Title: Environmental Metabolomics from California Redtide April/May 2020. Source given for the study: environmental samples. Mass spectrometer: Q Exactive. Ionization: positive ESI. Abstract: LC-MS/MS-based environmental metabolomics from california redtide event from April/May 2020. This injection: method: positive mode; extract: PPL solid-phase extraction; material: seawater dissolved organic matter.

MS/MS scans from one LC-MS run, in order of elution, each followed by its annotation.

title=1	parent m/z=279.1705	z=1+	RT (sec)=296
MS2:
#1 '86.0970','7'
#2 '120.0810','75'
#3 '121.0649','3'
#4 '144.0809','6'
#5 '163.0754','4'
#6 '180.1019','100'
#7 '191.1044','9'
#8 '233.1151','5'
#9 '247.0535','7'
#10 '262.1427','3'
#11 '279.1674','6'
Likely formula C15H22N2O3 ([M+H]+, ion C15H23N2O3+).
Annotated peaks: 180.1019 C10H14NO2+; 163.0754 C10H11O2+; 144.0809 C10H10N+; 120.0810 C8H10N+; 86.0970 C5H12N+

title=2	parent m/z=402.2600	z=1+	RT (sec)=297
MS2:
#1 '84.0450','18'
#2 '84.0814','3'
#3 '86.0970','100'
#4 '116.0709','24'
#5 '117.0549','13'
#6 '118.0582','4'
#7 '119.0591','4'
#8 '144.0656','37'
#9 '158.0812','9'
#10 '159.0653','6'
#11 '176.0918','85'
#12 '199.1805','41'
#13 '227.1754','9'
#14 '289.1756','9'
Likely formula C19H35N3O6 ([M+H]+, ion C19H36N3O6+).
Annotated peaks: 289.1756 C13H25N2O5+; 227.1754 C12H23N2O2+; 199.1805 C11H23N2O+; 176.0918 C7H14NO4+; 159.0653 C7H11O4+; 158.0812 C7H12NO3+; 144.0656 C6H10NO3+; 117.0549 C5H9O3+; 116.0709 C5H10NO2+; 86.0970 C5H12N+; 84.0450 C4H6NO+

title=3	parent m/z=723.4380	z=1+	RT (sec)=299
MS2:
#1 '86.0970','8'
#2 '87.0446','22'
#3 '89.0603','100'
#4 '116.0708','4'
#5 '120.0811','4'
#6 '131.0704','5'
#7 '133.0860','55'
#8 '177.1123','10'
[M+H]+ of C32H66O17: HO-PEG16-OH, OCCOCCOCCOCCOCCOCCOCCOCCOCCOCCOCCOCCOCCOCCOCCOCCO.
Annotated peaks: 177.1123 C8H17O4+; 131.0704 C6H11O3+; 89.0603 C4H9O2+; 87.0446 C4H7O2+
Structure candidates for C32H66O17 [M+H]+, most likely first: HO-PEG16-OH, OCCOCCOCCOCCOCCOCCOCCOCCOCCOCCOCCOCCOCCOCCOCCOCCO, p=94%; none of these, p=6%

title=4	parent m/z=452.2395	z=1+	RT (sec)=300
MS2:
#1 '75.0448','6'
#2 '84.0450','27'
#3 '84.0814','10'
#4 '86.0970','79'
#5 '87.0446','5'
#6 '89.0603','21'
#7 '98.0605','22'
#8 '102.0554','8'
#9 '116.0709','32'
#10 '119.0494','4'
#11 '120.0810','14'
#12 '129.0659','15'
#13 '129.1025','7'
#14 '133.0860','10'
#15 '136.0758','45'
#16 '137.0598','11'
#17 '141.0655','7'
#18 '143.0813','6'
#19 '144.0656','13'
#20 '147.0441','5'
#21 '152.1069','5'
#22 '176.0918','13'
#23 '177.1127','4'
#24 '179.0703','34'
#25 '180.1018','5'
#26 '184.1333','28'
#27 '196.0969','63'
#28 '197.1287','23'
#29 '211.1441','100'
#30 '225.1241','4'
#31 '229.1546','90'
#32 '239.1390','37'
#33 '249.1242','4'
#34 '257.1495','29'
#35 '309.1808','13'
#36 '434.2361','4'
Likely formula C22H33N3O7 ([M+H]+, ion C22H34N3O7+).
Annotated peaks: 309.1808 C16H25N2O4+; 257.1495 C12H21N2O4+; 249.1242 C13H17N2O3+; 239.1390 C12H19N2O3+; 229.1546 C11H21N2O3+; 225.1241 C11H17N2O3+; 211.1441 C11H19N2O2+; 197.1287 C10H17N2O2+; 196.0969 C10H14NO3+; 184.1333 C10H18NO2+; 180.1018 C10H14NO2+; 179.0703 C10H11O3+; 177.1127 C8H17O4+; 176.0918 C7H14NO4+; 152.1069 C9H14NO+; 147.0441 C9H7O2+; 144.0656 C6H10NO3+; 143.0813 C6H11N2O2+; 141.0655 C6H9N2O2+; 137.0598 C8H9O2+; 136.0758 C8H10NO+; 129.1025 C6H13N2O+; 129.0659 C5H9N2O2+; 120.0810 C8H10N+; 119.0494 C8H7O+; 116.0709 C5H10NO2+; 102.0554 C4H8NO2+; 98.0605 C5H8NO+; 89.0603 C4H9O2+; 87.0446 C4H7O2+; 86.0970 C5H12N+; 84.0814 C5H10N+; 84.0450 C4H6NO+; 75.0448 C3H7O2+

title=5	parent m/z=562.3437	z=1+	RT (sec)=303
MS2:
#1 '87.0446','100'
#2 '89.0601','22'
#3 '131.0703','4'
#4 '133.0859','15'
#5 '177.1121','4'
Likely formula C24H48O13 ([M+NH4]+, ion C24H52NO13+).
Annotated peaks: 131.0703 C6H11O3+; 89.0601 C4H9O2+; 87.0446 C4H7O2+
Structure candidates for C24H48O13 [M+NH4]+, most likely first: CC(=O)OCCOCCOCCOCCOCCOCCOCCOCCOCCOCCOCCO (in silico), p=22%; none of these, p=78%

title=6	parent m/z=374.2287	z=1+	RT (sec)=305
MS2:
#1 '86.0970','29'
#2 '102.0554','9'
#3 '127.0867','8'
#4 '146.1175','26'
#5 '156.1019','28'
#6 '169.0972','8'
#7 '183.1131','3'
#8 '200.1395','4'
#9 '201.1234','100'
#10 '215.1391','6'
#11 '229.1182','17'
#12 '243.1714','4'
Likely formula C17H31N3O6 ([M+H]+, ion C17H32N3O6+).
Annotated peaks: 229.1182 C10H17N2O4+; 215.1391 C10H19N2O3+; 201.1234 C9H17N2O3+; 200.1395 C9H18N3O2+; 169.0972 C8H13N2O2+; 156.1019 C8H14NO2+; 146.1175 C7H16NO2+; 127.0867 C6H11N2O+; 102.0554 C4H8NO2+; 86.0970 C5H12N+

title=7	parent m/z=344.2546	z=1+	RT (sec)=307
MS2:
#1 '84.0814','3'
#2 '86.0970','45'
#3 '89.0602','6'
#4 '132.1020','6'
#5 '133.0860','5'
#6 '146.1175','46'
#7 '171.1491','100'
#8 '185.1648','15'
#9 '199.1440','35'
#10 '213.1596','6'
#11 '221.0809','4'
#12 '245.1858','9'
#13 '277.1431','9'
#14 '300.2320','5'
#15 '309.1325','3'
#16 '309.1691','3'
Likely formula C17H33N3O4 ([M+H]+, ion C17H34N3O4+).
Annotated peaks: 245.1858 C12H25N2O3+; 213.1596 C11H21N2O2+; 199.1440 C10H19N2O2+; 185.1648 C10H21N2O+; 171.1491 C9H19N2O+; 146.1175 C7H16NO2+; 132.1020 C6H14NO2+; 86.0970 C5H12N+

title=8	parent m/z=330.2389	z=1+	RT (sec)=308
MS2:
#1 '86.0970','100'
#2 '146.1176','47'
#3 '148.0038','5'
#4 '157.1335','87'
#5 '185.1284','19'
Likely formula C16H31N3O4 ([M+H]+, ion C16H32N3O4+). Likely class: Polypeptides.
Annotated peaks: 185.1284 C9H17N2O2+; 157.1335 C8H17N2O+; 146.1176 C7H16NO2+; 86.0970 C5H12N+

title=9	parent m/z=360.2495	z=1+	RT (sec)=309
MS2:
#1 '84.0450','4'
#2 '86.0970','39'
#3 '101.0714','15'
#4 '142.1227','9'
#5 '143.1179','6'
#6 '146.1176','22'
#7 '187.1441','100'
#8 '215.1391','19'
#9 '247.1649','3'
Likely formula C17H33N3O5 ([M+H]+, ion C17H34N3O5+).
Annotated peaks: 215.1391 C10H19N2O3+; 187.1441 C9H19N2O2+; 146.1176 C7H16NO2+; 143.1179 C7H15N2O+; 142.1227 C8H16NO+; 101.0714 C4H9N2O+; 86.0970 C5H12N+; 84.0450 C4H6NO+

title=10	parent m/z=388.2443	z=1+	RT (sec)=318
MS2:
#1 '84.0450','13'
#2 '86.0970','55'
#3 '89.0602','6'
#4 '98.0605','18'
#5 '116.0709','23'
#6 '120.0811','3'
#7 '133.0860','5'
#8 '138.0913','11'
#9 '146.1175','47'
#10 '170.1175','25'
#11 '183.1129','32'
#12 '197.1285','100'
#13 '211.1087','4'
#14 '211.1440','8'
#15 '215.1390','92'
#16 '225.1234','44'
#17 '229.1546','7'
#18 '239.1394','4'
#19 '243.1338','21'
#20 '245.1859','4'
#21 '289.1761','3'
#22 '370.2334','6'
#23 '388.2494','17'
Likely formula C18H33N3O6 ([M+H]+, ion C18H34N3O6+).
Annotated peaks: 388.2494 C18H34N3O6+ precursor; 370.2334 C18H32N3O5+; 243.1338 C11H19N2O4+; 229.1546 C11H21N2O3+; 225.1234 C11H17N2O3+; 215.1390 C10H19N2O3+; 211.1440 C11H19N2O2+; 211.1087 C10H15N2O3+; 197.1285 C10H17N2O2+; 183.1129 C9H15N2O2+; 170.1175 C9H16NO2+; 146.1175 C7H16NO2+; 138.0913 C8H12NO+; 116.0709 C5H10NO2+; 98.0605 C5H8NO+; 89.0602 C4H9O2+; 86.0970 C5H12N+; 84.0450 C4H6NO+

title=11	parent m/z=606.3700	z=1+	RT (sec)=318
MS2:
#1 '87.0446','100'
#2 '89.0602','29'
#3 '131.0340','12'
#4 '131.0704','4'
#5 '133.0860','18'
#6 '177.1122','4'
Likely formula C26H52O14 ([M+NH4]+, ion C26H56NO14+).
Annotated peaks: 131.0704 C6H11O3+; 131.0340 C5H7O4+; 89.0602 C4H9O2+; 87.0446 C4H7O2+
Structure candidates for C26H52O14 [M+NH4]+, most likely first: CC(=O)OCCOCCOCCOCCOCCOCCOCCOCCOCCOCCOCCOCCO (in silico), p=23%; none of these, p=77%

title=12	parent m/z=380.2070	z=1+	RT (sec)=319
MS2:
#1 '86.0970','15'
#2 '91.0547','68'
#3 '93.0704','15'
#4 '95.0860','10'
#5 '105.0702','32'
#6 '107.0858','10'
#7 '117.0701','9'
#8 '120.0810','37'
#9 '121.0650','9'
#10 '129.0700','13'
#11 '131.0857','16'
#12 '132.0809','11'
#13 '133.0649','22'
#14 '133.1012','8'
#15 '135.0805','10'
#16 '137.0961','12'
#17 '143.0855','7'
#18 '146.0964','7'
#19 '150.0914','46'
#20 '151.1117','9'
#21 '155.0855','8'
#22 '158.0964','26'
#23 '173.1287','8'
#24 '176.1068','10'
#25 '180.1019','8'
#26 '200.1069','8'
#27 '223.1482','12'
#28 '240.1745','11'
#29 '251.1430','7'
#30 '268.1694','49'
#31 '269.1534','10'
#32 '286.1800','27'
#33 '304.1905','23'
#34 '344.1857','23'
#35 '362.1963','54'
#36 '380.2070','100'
Likely formula C20H29NO6 ([M+H]+, ion C20H30NO6+).
Annotated peaks: 380.2070 C20H30NO6+ precursor; 362.1963 C20H28NO5+; 344.1857 C20H26NO4+; 304.1905 C18H26NO3+; 286.1800 C18H24NO2+; 269.1534 C18H21O2+; 268.1694 C18H22NO+; 251.1430 C18H19O+; 240.1745 C17H22N+; 223.1482 C17H19+; 200.1069 C13H14NO+; 180.1019 C10H14NO2+; 176.1068 C11H14NO+; 158.0964 C11H12N+; 155.0855 C12H11+; 151.1117 C10H15O+; 150.0914 C9H12NO+; 146.0964 C10H12N+; 143.0855 C11H11+; 137.0961 C9H13O+; 135.0805 C9H11O+; 133.0649 C9H9O+; 132.0809 C9H10N+; 131.0857 C10H11+; 129.0700 C10H9+; 121.0650 C8H9O+; 120.0810 C8H10N+; 117.0701 C9H9+; 107.0858 C8H11+; 105.0702 C8H9+; 95.0860 C7H11+; 93.0704 C7H9+; 91.0547 C7H7+; 86.0970 C5H12N+

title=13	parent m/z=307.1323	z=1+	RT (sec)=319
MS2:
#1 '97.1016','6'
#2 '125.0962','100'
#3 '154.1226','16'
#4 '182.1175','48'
Likely formula C12H22N2O5S ([M+H]+, ion C12H23N2O5S+).
Annotated peaks: 182.1175 C10H16NO2+; 154.1226 C9H16NO+; 125.0962 C8H13O+; 97.1016 C7H13+
Structure candidates for C12H22N2O5S [M+H]+, most likely first: CCCCCC=CC(=O)NCC(=O)NCCS(=O)(=O)O (in silico), p=18%; none of these, p=82%

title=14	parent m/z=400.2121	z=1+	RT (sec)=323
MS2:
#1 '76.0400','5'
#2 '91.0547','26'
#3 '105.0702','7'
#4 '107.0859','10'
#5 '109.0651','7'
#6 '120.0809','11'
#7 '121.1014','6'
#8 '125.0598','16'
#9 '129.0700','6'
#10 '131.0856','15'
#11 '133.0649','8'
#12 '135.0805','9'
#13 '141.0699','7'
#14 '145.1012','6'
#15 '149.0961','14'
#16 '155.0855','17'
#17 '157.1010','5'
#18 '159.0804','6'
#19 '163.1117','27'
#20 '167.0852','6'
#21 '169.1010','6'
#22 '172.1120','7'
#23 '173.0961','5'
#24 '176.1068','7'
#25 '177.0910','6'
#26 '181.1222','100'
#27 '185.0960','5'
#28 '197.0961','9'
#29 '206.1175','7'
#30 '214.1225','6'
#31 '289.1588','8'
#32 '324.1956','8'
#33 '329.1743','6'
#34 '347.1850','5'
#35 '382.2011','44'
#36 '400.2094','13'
Tentative composition C23H30NO5+.
Annotated peaks: 400.2094 C23H30NO5+ precursor; 382.2011 C23H28NO4+; 347.1850 C20H27O5+; 329.1743 C20H25O4+; 324.1956 C21H26NO2+; 289.1588 C21H21O+; 214.1225 C14H16NO+; 206.1175 C12H16NO2+; 197.0961 C14H13O+; 185.0960 C13H13O+; 181.1222 C11H17O2+; 177.0910 C11H13O2+; 176.1068 C11H14NO+; 173.0961 C12H13O+; 172.1120 C12H14N+; 169.1010 C13H13+; 167.0852 C13H11+; 163.1117 C11H15O+; 159.0804 C11H11O+; 157.1010 C12H13+; 155.0855 C12H11+; 149.0961 C10H13O+; 141.0699 C11H9+; 135.0805 C9H11O+; 133.0649 C9H9O+; 131.0856 C10H11+; 129.0700 C10H9+; 125.0598 C7H9O2+; 120.0809 C8H10N+; 109.0651 C7H9O+; 107.0859 C8H11+; 105.0702 C8H9+; 91.0547 C7H7+; 76.0400 C2H6NO2+

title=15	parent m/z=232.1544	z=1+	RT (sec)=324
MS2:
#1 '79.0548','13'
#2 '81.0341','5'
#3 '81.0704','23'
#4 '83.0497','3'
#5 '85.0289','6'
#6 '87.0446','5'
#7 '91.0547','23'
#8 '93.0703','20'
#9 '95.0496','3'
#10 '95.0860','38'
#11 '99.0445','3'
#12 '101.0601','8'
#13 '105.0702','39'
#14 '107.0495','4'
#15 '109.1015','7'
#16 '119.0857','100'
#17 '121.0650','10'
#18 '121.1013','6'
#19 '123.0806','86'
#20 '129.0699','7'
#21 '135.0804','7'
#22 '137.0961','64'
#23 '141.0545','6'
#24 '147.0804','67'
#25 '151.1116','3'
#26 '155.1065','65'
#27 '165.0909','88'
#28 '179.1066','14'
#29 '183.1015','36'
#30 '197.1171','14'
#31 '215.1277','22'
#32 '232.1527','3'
Composition C11H22NO4+; not identified further.
Annotated peaks: 232.1527 C11H22NO4+ precursor; 215.1277 C11H19O4+; 197.1171 C11H17O3+; 183.1015 C10H15O3+; 179.1066 C11H15O2+; 165.0909 C10H13O2+; 155.1065 C9H15O2+; 147.0804 C10H11O+; 137.0961 C9H13O+; 135.0804 C9H11O+; 129.0699 C10H9+; 121.0650 C8H9O+; 119.0857 C9H11+; 109.1015 C8H13+; 105.0702 C8H9+; 101.0601 C5H9O2+; 95.0860 C7H11+; 93.0703 C7H9+; 91.0547 C7H7+; 87.0446 C4H7O2+; 85.0289 C4H5O2+; 81.0704 C6H9+; 81.0341 C5H5O+; 79.0548 C6H7+

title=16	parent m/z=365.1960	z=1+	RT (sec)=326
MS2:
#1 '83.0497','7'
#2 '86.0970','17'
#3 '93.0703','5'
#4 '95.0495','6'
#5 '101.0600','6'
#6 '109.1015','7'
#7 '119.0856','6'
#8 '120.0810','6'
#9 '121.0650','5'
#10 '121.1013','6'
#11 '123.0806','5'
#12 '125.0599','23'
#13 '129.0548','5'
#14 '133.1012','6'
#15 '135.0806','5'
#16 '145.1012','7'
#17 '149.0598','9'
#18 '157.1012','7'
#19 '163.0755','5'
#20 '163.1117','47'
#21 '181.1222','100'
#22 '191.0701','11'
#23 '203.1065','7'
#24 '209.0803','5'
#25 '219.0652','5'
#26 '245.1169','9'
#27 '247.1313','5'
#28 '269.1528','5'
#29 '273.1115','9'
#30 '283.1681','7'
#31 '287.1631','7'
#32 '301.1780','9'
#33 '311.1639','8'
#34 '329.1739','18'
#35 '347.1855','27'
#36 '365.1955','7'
Formula only (level 4): C20H28O6, [M+H]+.
Annotated peaks: 365.1955 C20H29O6+ precursor; 347.1855 C20H27O5+; 311.1639 C20H23O3+; 245.1169 C15H17O3+; 219.0652 C12H11O4+; 209.0803 C11H13O4+; 203.1065 C13H15O2+; 191.0701 C11H11O3+; 181.1222 C11H17O2+; 163.1117 C11H15O+; 163.0755 C10H11O2+; 157.1012 C12H13+; 149.0598 C9H9O2+; 135.0806 C9H11O+; 129.0548 C6H9O3+; 125.0599 C7H9O2+; 121.0650 C8H9O+; 119.0856 C9H11+; 109.1015 C8H13+; 101.0600 C5H9O2+; 95.0495 C6H7O+; 93.0703 C7H9+; 83.0497 C5H7O+

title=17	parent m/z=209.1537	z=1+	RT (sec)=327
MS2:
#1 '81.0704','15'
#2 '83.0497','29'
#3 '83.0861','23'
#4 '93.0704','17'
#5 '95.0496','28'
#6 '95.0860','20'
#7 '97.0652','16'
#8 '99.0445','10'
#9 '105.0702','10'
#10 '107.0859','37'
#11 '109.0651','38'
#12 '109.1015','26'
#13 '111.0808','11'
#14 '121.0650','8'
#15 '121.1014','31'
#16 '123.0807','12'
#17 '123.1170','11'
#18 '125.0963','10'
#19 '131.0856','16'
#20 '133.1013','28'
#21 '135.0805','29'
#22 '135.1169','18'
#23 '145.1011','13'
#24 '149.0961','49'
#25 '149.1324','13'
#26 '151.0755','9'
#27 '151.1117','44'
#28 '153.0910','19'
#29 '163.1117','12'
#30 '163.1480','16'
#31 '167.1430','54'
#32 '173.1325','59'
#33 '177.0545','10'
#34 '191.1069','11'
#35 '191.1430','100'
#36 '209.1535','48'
Composition C13H21O2+; not identified further.
Annotated peaks: 209.1535 C13H21O2+ precursor; 191.1430 C13H19O+; 173.1325 C13H17+; 167.1430 C11H19O+; 163.1480 C12H19+; 163.1117 C11H15O+; 153.0910 C9H13O2+; 151.1117 C10H15O+; 151.0755 C9H11O2+; 149.1324 C11H17+; 149.0961 C10H13O+; 135.1169 C10H15+; 135.0805 C9H11O+; 131.0856 C10H11+; 125.0963 C8H13O+; 123.1170 C9H15+; 121.0650 C8H9O+; 111.0808 C7H11O+; 109.1015 C8H13+; 109.0651 C7H9O+; 107.0859 C8H11+; 105.0702 C8H9+; 99.0445 C5H7O2+; 97.0652 C6H9O+; 95.0860 C7H11+; 95.0496 C6H7O+; 93.0704 C7H9+; 83.0861 C6H11+; 83.0497 C5H7O+; 81.0704 C6H9+

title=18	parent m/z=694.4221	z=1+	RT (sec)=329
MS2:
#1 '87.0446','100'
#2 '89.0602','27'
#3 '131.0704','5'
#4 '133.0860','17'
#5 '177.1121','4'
Likely formula C30H60O16 ([M+NH4]+, ion C30H64NO16+).
Annotated peaks: 131.0704 C6H11O3+; 89.0602 C4H9O2+; 87.0446 C4H7O2+
Structure candidates for C30H60O16 [M+NH4]+, most likely first: CC(=O)OCCOCCOCCOCCOCCOCCOCCOCCOCCOCCOCCOCCOCCOCCO (in silico), p=18%; none of these, p=82%
